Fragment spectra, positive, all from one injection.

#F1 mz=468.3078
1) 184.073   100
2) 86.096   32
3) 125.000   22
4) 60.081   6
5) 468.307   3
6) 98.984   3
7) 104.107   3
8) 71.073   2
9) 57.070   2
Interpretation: [M+H]+ of LPC 14:0, C22H46NO7P (rule-based lipid annotation). Eluted at 6.9 min.
Peak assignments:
  60.081 = C3H10N+
  86.096 = C5H12N+
  125.000 = C2H6O4P+
  184.073 = C5H15NO4P+
  468.307 = C22H47NO7P+ precursor

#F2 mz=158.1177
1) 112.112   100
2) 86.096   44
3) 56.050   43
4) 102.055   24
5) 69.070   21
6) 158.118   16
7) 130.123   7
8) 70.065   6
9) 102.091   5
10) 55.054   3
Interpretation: Likely formula C8H15NO2 ([M+H]+, ion C8H16NO2+). Confidence 0.87. Eluted at 7.0 min.
Ranked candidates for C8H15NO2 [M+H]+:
  0.13 2-(ethenylamino)-4-methylpentanoic acid, C=CNC(CC(C)C)C(=O)O
  0.04 2-methyl-4-(2-methylpropyl)-1,3-oxazolidin-5-one, CC(C)CC1NC(C)OC1=O
  0.83 other
Peak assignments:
  56.050 = C3H6N+
  69.070 = C5H9+
  70.065 = C4H8N+
  86.096 = C5H12N+
  102.055 = C4H8NO2+
  102.091 = C5H12NO+
  112.112 = C7H14N+
  130.123 = C7H16NO+
  158.118 = C8H16NO2+ precursor

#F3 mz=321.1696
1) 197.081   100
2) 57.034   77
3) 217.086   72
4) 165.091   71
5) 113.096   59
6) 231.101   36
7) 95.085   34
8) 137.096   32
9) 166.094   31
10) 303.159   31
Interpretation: The ion is C18H25O5+. Confidence 0.99. Eluted at 6.7 min.
Peak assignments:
  57.034 = C3H5O+
  95.085 = C7H11+
  113.096 = C7H13O+
  137.096 = C9H13O+
  165.091 = C10H13O2+
  197.081 = C10H13O4+
  217.086 = C13H13O3+
  231.101 = C14H15O3+
  303.159 = C18H23O4+

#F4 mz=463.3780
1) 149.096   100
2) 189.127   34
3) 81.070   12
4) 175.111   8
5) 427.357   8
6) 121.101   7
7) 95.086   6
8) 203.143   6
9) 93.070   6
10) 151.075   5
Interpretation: Likely formula C29H50O4 ([M+H]+, ion C29H51O4+). Confidence 0.96. Eluted at 6.8 min.
Ranked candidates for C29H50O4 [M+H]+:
  0.06 CC1=C(C)C(=O)C(CCC(C)(O)CCCC(C)CCCC(C)CCCC(C)CO)=C(C)C1=O
  0.04 Cc1c(C)c2c(c(C)c1O)CCC(C)(CCCC(C)CC(O)CC(C)CCCC(C)(C)O)O2
  0.04 Cc1cc(C)c2c(c1C)OC(C)(CCCC(C)CCCC(C)(O)CCC(O)C(C)(C)O)CC2 (in silico)
  0.04 Cc1c(C)c2c(c(C)c1O)CCC(C)(CCCC(C)CCCC(C)(O)CCCC(C)(C)O)O2
  0.82 other
Peak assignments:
  81.070 = C6H9+
  93.070 = C7H9+
  95.086 = C7H11+
  121.101 = C9H13+
  149.096 = C10H13O+
  151.075 = C9H11O2+
  175.111 = C12H15O+
  189.127 = C13H17O+
  203.143 = C14H19O+
  427.357 = C29H47O2+

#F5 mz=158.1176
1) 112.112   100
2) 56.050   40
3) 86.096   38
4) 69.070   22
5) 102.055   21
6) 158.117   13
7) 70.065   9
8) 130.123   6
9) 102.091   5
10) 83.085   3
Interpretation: Likely formula C8H15NO2 ([M+H]+, ion C8H16NO2+). Confidence 0.87. Eluted at 6.9 min.
Ranked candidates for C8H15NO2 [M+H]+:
  0.13 2-(ethenylamino)-4-methylpentanoic acid, C=CNC(CC(C)C)C(=O)O
  0.04 2-methyl-4-(2-methylpropyl)-1,3-oxazolidin-5-one, CC(C)CC1NC(C)OC1=O
  0.83 other
Peak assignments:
  56.050 = C3H6N+
  69.070 = C5H9+
  70.065 = C4H8N+
  86.096 = C5H12N+
  102.055 = C4H8NO2+
  102.091 = C5H12NO+
  112.112 = C7H14N+
  130.123 = C7H16NO+
  158.117 = C8H16NO2+ precursor

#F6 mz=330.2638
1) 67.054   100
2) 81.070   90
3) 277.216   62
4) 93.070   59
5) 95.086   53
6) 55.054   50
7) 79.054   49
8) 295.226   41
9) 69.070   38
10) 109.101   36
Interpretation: The ion is C18H36NO4+. Confidence 1.00. Eluted at 6.8 min.
Peak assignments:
  55.054 = C4H7+
  67.054 = C5H7+
  69.070 = C5H9+
  79.054 = C6H7+
  81.070 = C6H9+
  93.070 = C7H9+
  95.086 = C7H11+
  109.101 = C8H13+
  277.216 = C18H29O2+
  295.226 = C18H31O3+

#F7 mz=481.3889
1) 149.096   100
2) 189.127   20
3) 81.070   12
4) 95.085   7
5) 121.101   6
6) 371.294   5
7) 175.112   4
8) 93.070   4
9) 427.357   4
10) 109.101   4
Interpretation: Likely formula C29H52O5 ([M+H]+, ion C29H53O5+). Confidence 0.81. Eluted at 7.0 min.
Peak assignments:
  81.070 = C6H9+
  95.085 = C7H11+
  121.101 = C9H13+
  149.096 = C10H13O+
  175.112 = C12H15O+
  189.127 = C13H17O+

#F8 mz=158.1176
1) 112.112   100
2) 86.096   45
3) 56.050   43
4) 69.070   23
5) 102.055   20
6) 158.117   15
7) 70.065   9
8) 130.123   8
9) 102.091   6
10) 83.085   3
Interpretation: Likely formula C8H15NO2 ([M+H]+, ion C8H16NO2+). Likely class: Carboxylic acids and derivatives. Confidence 0.87. Eluted at 6.8 min.
Ranked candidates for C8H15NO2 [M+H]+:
  0.13 2-(ethenylamino)-4-methylpentanoic acid, C=CNC(CC(C)C)C(=O)O
  0.04 2-methyl-4-(2-methylpropyl)-1,3-oxazolidin-5-one, CC(C)CC1NC(C)OC1=O
  0.83 other
Peak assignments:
  56.050 = C3H6N+
  69.070 = C5H9+
  70.065 = C4H8N+
  86.096 = C5H12N+
  102.055 = C4H8NO2+
  102.091 = C5H12NO+
  112.112 = C7H14N+
  130.123 = C7H16NO+
  158.117 = C8H16NO2+ precursor

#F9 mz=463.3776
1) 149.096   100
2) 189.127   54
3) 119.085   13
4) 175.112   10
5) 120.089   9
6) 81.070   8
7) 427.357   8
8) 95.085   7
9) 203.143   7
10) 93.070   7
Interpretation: The ion is C29H51O4+. Another ion of the same compound would help confirm this. Confidence 0.92. Eluted at 6.7 min.
Peak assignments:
  81.070 = C6H9+
  93.070 = C7H9+
  95.085 = C7H11+
  119.085 = C9H11+
  149.096 = C10H13O+
  175.112 = C12H15O+
  189.127 = C13H17O+
  203.143 = C14H19O+
  427.357 = C29H47O2+

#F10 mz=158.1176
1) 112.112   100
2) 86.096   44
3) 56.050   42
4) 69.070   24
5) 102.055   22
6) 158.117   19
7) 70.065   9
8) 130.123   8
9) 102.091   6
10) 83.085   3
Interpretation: Likely formula C8H15NO2 ([M+H]+, ion C8H16NO2+). Confidence 0.87. Eluted at 6.7 min.
Ranked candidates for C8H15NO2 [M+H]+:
  0.13 2-(ethenylamino)-4-methylpentanoic acid, C=CNC(CC(C)C)C(=O)O
  0.04 2-methyl-4-(2-methylpropyl)-1,3-oxazolidin-5-one, CC(C)CC1NC(C)OC1=O
  0.83 other
Peak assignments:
  56.050 = C3H6N+
  69.070 = C5H9+
  70.065 = C4H8N+
  86.096 = C5H12N+
  102.055 = C4H8NO2+
  102.091 = C5H12NO+
  112.112 = C7H14N+
  130.123 = C7H16NO+
  158.117 = C8H16NO2+ precursor

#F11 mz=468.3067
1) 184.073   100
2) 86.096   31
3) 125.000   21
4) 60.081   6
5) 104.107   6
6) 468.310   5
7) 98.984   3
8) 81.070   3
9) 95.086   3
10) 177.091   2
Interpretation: Fragments are those of a lysophosphatidylcholine. Mass fits LPC 14:0, C22H46NO7P, as [M+H]+. Eluted at 6.9 min.
Peak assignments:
  60.081 = C3H10N+
  86.096 = C5H12N+
  104.107 = C5H14NO+
  125.000 = C2H6O4P+
  184.073 = C5H15NO4P+
  468.310 = C22H47NO7P+ precursor

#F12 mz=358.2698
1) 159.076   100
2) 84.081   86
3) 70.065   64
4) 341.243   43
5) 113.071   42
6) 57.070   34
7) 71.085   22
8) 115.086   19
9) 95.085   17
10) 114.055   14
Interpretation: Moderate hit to Citrulline-C12:0, CCCCCCCCCCCC(=O)NC(CCCNC(N)=O)C(=O)O; C18H35N3O4 as [M+H]+. The formula is firmer than the structure. Chain, branch and double-bond positions are not determined. Eluted at 6.7 min.
Peak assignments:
  57.070 = C4H9+
  70.065 = C4H8N+
  71.085 = C5H11+
  95.085 = C7H11+
  113.071 = C5H9N2O+
  114.055 = C5H8NO2+
  115.086 = C5H11N2O+
  159.076 = C6H11N2O3+

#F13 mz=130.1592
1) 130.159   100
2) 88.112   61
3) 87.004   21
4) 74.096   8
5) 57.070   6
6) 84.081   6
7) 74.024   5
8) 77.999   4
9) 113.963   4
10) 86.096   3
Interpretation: The ion is C8H20N+. Confidence 1.00. Eluted at 7.0 min.
Peak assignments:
  57.070 = C4H9+
  74.096 = C4H12N+
  86.096 = C5H12N+
  88.112 = C5H14N+
  130.159 = C8H20N+ precursor

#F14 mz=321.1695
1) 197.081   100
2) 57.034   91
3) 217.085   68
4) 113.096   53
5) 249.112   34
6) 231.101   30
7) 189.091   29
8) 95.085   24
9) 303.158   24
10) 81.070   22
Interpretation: The ion is C18H25O5+. Confidence 0.99. Eluted at 6.8 min.
Peak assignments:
  57.034 = C3H5O+
  81.070 = C6H9+
  95.085 = C7H11+
  113.096 = C7H13O+
  189.091 = C12H13O2+
  197.081 = C10H13O4+
  217.085 = C13H13O3+
  231.101 = C14H15O3+
  249.112 = C14H17O4+
  303.158 = C18H23O4+

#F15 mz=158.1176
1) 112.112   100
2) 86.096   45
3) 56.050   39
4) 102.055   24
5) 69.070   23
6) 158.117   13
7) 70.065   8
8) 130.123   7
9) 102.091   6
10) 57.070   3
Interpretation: Likely formula C8H15NO2 ([M+H]+, ion C8H16NO2+). Confidence 0.87. Eluted at 6.9 min.
Ranked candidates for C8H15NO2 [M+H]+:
  0.13 2-(ethenylamino)-4-methylpentanoic acid, C=CNC(CC(C)C)C(=O)O
  0.04 2-methyl-4-(2-methylpropyl)-1,3-oxazolidin-5-one, CC(C)CC1NC(C)OC1=O
  0.83 other
Peak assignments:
  56.050 = C3H6N+
  69.070 = C5H9+
  70.065 = C4H8N+
  86.096 = C5H12N+
  102.055 = C4H8NO2+
  102.091 = C5H12NO+
  112.112 = C7H14N+
  130.123 = C7H16NO+
  158.117 = C8H16NO2+ precursor

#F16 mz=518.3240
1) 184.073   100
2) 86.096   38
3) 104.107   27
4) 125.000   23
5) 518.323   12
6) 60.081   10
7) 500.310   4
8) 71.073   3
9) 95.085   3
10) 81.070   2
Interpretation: Level 3: LPC 18:3 | C26H48NO7P | [M+H]+. Eluted at 7.0 min.
Peak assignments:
  60.081 = C3H10N+
  86.096 = C5H12N+
  104.107 = C5H14NO+
  125.000 = C2H6O4P+
  184.073 = C5H15NO4P+
  518.323 = C26H49NO7P+ precursor

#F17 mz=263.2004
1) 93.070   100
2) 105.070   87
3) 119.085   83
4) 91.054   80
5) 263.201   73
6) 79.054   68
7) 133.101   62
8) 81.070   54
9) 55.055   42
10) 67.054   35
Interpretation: The ion is C17H27O2+. Confidence 1.00. Eluted at 7.0 min.
Peak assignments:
  55.055 = C4H7+
  67.054 = C5H7+
  79.054 = C6H7+
  81.070 = C6H9+
  91.054 = C7H7+
  93.070 = C7H9+
  105.070 = C8H9+
  119.085 = C9H11+
  133.101 = C10H13+
  263.201 = C17H27O2+ precursor

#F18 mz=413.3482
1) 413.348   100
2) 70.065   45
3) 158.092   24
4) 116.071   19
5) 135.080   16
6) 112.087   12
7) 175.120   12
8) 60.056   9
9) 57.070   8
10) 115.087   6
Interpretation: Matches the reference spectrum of C16:0 N-Acyl Arginine. Formula C22H44N4O3, ion [M+H]+, structure CCCCCCCCCCCCCCCC(=O)NC(CCCNC(=N)N)C(=O)O. The spectrum does not place double bonds or branches. Eluted at 6.9 min.
Peak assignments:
  57.070 = C4H9+
  70.065 = C4H8N+
  112.087 = C5H10N3+
  115.087 = C5H11N2O+
  116.071 = C5H10NO2+
  158.092 = C6H12N3O2+
  175.120 = C6H15N4O2+
  413.348 = C22H45N4O3+ precursor

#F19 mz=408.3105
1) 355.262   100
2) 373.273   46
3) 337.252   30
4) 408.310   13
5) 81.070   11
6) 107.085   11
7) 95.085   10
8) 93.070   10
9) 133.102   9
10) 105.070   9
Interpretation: The ion is C24H42NO4+. Confidence 1.00. Eluted at 6.9 min.
Ranked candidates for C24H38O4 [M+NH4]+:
  0.37 Apocholic acid, CC(CCC(=O)O)C1CCC2=C3CCC4CC(O)CCC4(C)C3CC(O)C21C
  0.07 7alpha-hydroxy-3-oxo-5beta-cholan-24-oate, CC(CCC(=O)O)C1CCC2C3C(O)CC4CC(=O)CCC4(C)C3CCC12C
  0.56 other
Peak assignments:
  81.070 = C6H9+
  93.070 = C7H9+
  95.085 = C7H11+
  105.070 = C8H9+
  107.085 = C8H11+
  133.102 = C10H13+
  337.252 = C24H33O+
  355.262 = C24H35O2+
  373.273 = C24H37O3+
  408.310 = C24H42NO4+ precursor

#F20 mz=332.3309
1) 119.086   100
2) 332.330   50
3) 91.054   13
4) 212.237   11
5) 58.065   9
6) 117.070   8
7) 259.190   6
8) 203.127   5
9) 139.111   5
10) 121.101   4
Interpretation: The ion is C23H42N+. Confidence 1.00. Eluted at 7.0 min.
Peak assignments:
  58.065 = C3H8N+
  91.054 = C7H7+
  117.070 = C9H9+
  119.086 = C9H11+
  121.101 = C9H13+
  212.237 = C14H30N+
  332.330 = C23H42N+ precursor

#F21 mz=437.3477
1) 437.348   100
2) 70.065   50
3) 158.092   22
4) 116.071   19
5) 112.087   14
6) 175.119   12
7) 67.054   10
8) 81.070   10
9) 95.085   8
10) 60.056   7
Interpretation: Likely formula C24H44N4O3 ([M+H]+, ion C24H45N4O3+). Confidence 0.98. Eluted at 6.7 min.
Peak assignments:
  67.054 = C5H7+
  70.065 = C4H8N+
  81.070 = C6H9+
  95.085 = C7H11+
  112.087 = C5H10N3+
  116.071 = C5H10NO2+
  158.092 = C6H12N3O2+
  175.119 = C6H15N4O2+
  437.348 = C24H45N4O3+ precursor

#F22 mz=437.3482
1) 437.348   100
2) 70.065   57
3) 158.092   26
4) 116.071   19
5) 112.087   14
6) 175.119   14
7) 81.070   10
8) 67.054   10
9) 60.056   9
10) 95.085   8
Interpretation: Likely formula C24H44N4O3 ([M+H]+, ion C24H45N4O3+). Confidence 0.99. Eluted at 6.8 min.
Peak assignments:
  67.054 = C5H7+
  70.065 = C4H8N+
  81.070 = C6H9+
  95.085 = C7H11+
  112.087 = C5H10N3+
  116.071 = C5H10NO2+
  158.092 = C6H12N3O2+
  175.119 = C6H15N4O2+
  437.348 = C24H45N4O3+ precursor

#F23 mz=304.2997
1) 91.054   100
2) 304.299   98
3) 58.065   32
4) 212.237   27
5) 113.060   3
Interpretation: Benzododecinium, CCCCCCCCCCCC[N+](C)(C)Cc1ccccc1 or a close isomer (C21H38N, [M]+). Likely class: Benzene and substituted derivatives. Confidence 0.97. Eluted at 6.8 min.
Ranked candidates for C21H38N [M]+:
  0.97 Benzododecinium, CCCCCCCCCCCC[N+](C)(C)Cc1ccccc1
  0.03 other
Peak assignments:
  58.065 = C3H8N+
  91.054 = C7H7+
  212.237 = C14H30N+
  304.299 = C21H38N+ precursor

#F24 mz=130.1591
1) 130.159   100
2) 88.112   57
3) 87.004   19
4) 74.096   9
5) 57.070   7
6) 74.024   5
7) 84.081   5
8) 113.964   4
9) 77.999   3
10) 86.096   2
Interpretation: The ion is C8H20N+. Confidence 1.00. Eluted at 6.7 min.
Peak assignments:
  57.070 = C4H9+
  74.096 = C4H12N+
  88.112 = C5H14N+
  130.159 = C8H20N+ precursor

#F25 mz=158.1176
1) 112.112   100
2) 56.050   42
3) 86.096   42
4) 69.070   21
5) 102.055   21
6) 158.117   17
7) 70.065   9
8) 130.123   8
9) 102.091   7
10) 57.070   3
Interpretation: Likely formula C8H15NO2 ([M+H]+, ion C8H16NO2+). Confidence 0.87. Eluted at 6.8 min.
Ranked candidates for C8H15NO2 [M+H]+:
  0.13 2-(ethenylamino)-4-methylpentanoic acid, C=CNC(CC(C)C)C(=O)O
  0.04 2-methyl-4-(2-methylpropyl)-1,3-oxazolidin-5-one, CC(C)CC1NC(C)OC1=O
  0.83 other
Peak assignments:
  56.050 = C3H6N+
  69.070 = C5H9+
  70.065 = C4H8N+
  86.096 = C5H12N+
  102.055 = C4H8NO2+
  102.091 = C5H12NO+
  112.112 = C7H14N+
  130.123 = C7H16NO+
  158.117 = C8H16NO2+ precursor

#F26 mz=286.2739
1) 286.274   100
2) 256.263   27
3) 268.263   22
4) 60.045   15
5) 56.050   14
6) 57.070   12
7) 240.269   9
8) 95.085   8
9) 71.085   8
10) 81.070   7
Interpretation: The ion is C17H36NO2+. Confidence 1.00. Eluted at 6.8 min.
Peak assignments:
  56.050 = C3H6N+
  57.070 = C4H9+
  60.045 = C2H6NO+
  71.085 = C5H11+
  81.070 = C6H9+
  95.085 = C7H11+
  240.269 = C16H34N+
  256.263 = C16H34NO+
  268.263 = C17H34NO+
  286.274 = C17H36NO2+ precursor

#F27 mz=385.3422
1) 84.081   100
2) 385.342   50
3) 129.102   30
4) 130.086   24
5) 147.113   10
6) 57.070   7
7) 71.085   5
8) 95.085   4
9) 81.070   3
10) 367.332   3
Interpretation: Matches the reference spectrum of Lys-C16:0. Formula C22H44N2O3, ion [M+H]+, structure CCCCCCCCCCCCCCCC(=O)NC(CCCCN)C(=O)O. The isomer CCCCCCCCCCCCCCCC(=O)NCCCCC(N)C(=O)O fits about as well. Eluted at 6.8 min.
Peak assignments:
  57.070 = C4H9+
  71.085 = C5H11+
  81.070 = C6H9+
  84.081 = C5H10N+
  95.085 = C7H11+
  129.102 = C6H13N2O+
  130.086 = C6H12NO2+
  147.113 = C6H15N2O2+
  367.332 = C22H43N2O2+
  385.342 = C22H45N2O3+ precursor

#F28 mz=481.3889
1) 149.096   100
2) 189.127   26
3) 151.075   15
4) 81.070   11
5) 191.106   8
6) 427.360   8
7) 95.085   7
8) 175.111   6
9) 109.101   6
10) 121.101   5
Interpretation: Best ion formula, uncertain: C29H53O5+. Confidence 0.82. Eluted at 6.8 min.
Peak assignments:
  81.070 = C6H9+
  95.085 = C7H11+
  109.101 = C8H13+
  121.101 = C9H13+
  149.096 = C10H13O+
  151.075 = C9H11O2+
  175.111 = C12H15O+
  189.127 = C13H17O+
  191.106 = C12H15O2+

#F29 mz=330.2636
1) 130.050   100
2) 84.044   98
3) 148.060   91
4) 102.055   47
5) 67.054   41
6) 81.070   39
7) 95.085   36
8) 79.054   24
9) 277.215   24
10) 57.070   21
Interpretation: The ion is C18H36NO4+. Confidence 0.99. Eluted at 6.8 min.
Peak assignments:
  57.070 = C4H9+
  67.054 = C5H7+
  79.054 = C6H7+
  81.070 = C6H9+
  84.044 = C4H6NO+
  95.085 = C7H11+
  102.055 = C4H8NO2+
  130.050 = C5H8NO3+
  148.060 = C5H10NO4+
  277.215 = C18H29O2+

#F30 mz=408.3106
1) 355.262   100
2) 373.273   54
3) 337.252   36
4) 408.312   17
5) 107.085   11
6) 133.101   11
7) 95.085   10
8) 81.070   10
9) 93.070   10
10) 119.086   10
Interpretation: The ion is C24H42NO4+. Likely class: Steroids and steroid derivatives. Confidence 1.00. Eluted at 7.0 min.
Ranked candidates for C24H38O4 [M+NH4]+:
  0.37 Apocholic acid, CC(CCC(=O)O)C1CCC2=C3CCC4CC(O)CCC4(C)C3CC(O)C21C
  0.07 7alpha-hydroxy-3-oxo-5beta-cholan-24-oate, CC(CCC(=O)O)C1CCC2C3C(O)CC4CC(=O)CCC4(C)C3CCC12C
  0.56 other
Peak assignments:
  81.070 = C6H9+
  93.070 = C7H9+
  95.085 = C7H11+
  107.085 = C8H11+
  119.086 = C9H11+
  133.101 = C10H13+
  337.252 = C24H33O+
  355.262 = C24H35O2+
  373.273 = C24H37O3+
  408.312 = C24H42NO4+ precursor

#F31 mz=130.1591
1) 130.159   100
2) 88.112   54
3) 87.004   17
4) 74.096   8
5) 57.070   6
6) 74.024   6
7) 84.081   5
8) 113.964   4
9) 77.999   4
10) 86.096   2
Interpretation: The ion is C8H20N+. Likely class: Organonitrogen compounds. Confidence 1.00. Eluted at 6.8 min.
Peak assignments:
  57.070 = C4H9+
  74.096 = C4H12N+
  86.096 = C5H12N+
  88.112 = C5H14N+
  130.159 = C8H20N+ precursor

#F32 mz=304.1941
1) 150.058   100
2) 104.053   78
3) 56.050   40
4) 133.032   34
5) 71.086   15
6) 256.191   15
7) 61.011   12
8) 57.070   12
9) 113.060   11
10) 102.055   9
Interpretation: [M+H]+ of C15H29NO3S; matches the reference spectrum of CCCCCCCCCC(=O)NC(CCSC)C(=O)O. Eluted at 7.0 min.
Peak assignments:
  56.050 = C3H6N+
  57.070 = C4H9+ (*CCCC)
  61.011 = C2H5S+
  71.086 = C5H11+ (*CCCCC)
  102.055 = C4H8NO2+
  104.053 = C4H10NS+
  133.032 = C5H9O2S+ (*C(CCSC)C(=O)O)
  150.058 = C5H12NO2S+ (*NC(CCSC)C(=O)O)
  256.191 = C14H26NO3+

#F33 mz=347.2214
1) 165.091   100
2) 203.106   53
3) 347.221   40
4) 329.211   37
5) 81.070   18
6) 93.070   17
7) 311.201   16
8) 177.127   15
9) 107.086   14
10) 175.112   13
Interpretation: Likely formula C21H30O4 ([M+H]+, ion C21H31O4+). Confidence 0.94. Eluted at 6.8 min.
Ranked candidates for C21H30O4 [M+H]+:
  0.13 Cc1c(C)c2c(c(C)c1O)C=CC(C)(CCCC(C)CCC(=O)O)O2 (in silico)
  0.87 other
Peak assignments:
  81.070 = C6H9+
  93.070 = C7H9+
  107.086 = C8H11+
  165.091 = C10H13O2+
  175.112 = C12H15O+
  177.127 = C12H17O+
  203.106 = C13H15O2+
  311.201 = C21H27O2+
  329.211 = C21H29O3+
  347.221 = C21H31O4+ precursor

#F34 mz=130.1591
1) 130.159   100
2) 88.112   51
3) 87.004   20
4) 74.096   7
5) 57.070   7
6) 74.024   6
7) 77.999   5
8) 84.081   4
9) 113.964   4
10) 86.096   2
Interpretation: The ion is C8H20N+. Confidence 1.00. Eluted at 6.8 min.
Peak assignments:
  57.070 = C4H9+
  74.096 = C4H12N+
  86.096 = C5H12N+
  88.112 = C5H14N+
  130.159 = C8H20N+ precursor

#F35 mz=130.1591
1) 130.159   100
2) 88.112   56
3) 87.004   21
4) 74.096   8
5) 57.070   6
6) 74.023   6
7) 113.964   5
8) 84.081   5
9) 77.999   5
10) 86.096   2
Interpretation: The ion is C8H20N+. Confidence 1.00. Eluted at 6.9 min.
Peak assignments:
  57.070 = C4H9+
  74.096 = C4H12N+
  88.112 = C5H14N+
  130.159 = C8H20N+ precursor

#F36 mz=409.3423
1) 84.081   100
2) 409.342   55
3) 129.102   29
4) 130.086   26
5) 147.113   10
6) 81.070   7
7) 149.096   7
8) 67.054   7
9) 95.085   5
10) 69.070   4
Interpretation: Likely formula C24H44N2O3 ([M+H]+, ion C24H45N2O3+). Likely class: Carboxylic acids and derivatives. Confidence 0.96. Eluted at 6.8 min.
Peak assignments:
  67.054 = C5H7+
  69.070 = C5H9+
  81.070 = C6H9+
  84.081 = C5H10N+
  95.085 = C7H11+
  129.102 = C6H13N2O+
  130.086 = C6H12NO2+
  147.113 = C6H15N2O2+
  149.096 = C10H13O+
  409.342 = C24H45N2O3+ precursor

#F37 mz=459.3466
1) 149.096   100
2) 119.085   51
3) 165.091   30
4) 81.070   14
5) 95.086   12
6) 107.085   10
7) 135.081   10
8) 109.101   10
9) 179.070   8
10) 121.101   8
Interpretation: Best ion formula, uncertain: C29H47O4+. Confidence 0.89. Eluted at 6.9 min.
Peak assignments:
  81.070 = C6H9+
  95.086 = C7H11+
  107.085 = C8H11+
  109.101 = C8H13+
  119.085 = C9H11+
  121.101 = C9H13+
  135.081 = C9H11O+
  149.096 = C10H13O+
  165.091 = C10H13O2+
  179.070 = C10H11O3+

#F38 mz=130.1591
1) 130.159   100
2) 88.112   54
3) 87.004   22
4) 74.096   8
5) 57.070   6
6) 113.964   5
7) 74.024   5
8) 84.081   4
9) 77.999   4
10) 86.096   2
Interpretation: The ion is C8H20N+. Confidence 1.00. Eluted at 7.0 min.
Peak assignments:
  57.070 = C4H9+
  74.096 = C4H12N+
  88.112 = C5H14N+
  130.159 = C8H20N+ precursor

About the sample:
Sample origin: Mus musculus
Instrument: Q Exactive
Data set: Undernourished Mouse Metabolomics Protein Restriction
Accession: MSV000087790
